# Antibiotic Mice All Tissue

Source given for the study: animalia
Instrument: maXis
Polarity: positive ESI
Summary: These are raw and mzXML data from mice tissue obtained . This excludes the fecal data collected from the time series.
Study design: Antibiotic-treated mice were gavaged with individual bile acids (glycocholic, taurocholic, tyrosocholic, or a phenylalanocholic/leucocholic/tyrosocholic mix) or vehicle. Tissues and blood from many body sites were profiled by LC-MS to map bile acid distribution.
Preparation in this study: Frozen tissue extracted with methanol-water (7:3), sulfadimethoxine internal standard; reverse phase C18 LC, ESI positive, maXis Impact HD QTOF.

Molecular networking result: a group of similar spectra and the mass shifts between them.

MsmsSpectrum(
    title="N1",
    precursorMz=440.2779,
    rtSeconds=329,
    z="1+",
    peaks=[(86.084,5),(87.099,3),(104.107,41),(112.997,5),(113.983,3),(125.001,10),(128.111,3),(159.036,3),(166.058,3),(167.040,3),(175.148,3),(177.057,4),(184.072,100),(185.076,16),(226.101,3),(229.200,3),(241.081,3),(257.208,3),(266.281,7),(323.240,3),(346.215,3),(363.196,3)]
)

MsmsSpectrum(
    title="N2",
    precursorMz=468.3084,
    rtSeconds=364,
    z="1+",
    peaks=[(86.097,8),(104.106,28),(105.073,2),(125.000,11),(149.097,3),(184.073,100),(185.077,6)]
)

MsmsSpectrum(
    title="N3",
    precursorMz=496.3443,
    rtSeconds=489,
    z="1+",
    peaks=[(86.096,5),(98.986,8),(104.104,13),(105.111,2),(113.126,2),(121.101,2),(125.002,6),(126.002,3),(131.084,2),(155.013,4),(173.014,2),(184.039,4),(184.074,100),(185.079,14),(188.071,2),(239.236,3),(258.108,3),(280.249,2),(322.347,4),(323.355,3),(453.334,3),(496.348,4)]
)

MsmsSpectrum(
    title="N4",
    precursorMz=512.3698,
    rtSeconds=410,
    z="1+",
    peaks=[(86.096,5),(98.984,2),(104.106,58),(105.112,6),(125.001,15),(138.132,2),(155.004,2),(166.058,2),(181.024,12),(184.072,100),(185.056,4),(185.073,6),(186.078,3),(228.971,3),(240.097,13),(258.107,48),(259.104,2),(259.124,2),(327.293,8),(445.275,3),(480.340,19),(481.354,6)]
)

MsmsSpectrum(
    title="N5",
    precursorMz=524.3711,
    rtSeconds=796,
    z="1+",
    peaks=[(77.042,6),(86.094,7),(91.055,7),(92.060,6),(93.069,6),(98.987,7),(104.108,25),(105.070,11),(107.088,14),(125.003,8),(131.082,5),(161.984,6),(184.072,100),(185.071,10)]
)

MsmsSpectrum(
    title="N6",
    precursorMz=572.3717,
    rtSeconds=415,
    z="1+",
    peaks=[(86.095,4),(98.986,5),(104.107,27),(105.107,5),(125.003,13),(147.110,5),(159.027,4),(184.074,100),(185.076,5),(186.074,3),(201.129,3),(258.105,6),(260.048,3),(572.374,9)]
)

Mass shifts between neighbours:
N2 to N6: +104.063, +C8H8
N3 to N6: +76.027, +C6H4
N4 to N6: +60.002, +C5
N5 to N6: +48.001, +C4
N1 to N2: +28.031, +C2H4

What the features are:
N6: Fragments are those of a lysophosphatidylcholine. Mass fits LPC 22:4, C30H54NO7P, as [M+H]+. The chain is known only by its carbons and double bonds.
N2: Lipid: LPC 14:0 (C22H46NO7P, [M+H]+). The spectrum gives chain length, not branching or attachment site.
N3: Composition C24H51NO7P+; not identified further.
N4: Peaks explained: 184.072 C5H15NO4P+, 181.024 C5H10O5P+, 104.106 C5H14NO+, 86.096 C5H12N+. Likely formula C25H54NO7P ([M+H]+, ion C25H55NO7P+). (p = 0.92)
N5: Lipid: LPC 18:0 (C26H54NO7P, [M+H]+).
N1: [M+H]+ of LPC 12:0, C20H42NO7P (rule-based lipid annotation). The spectrum gives chain length, not branching or attachment site.
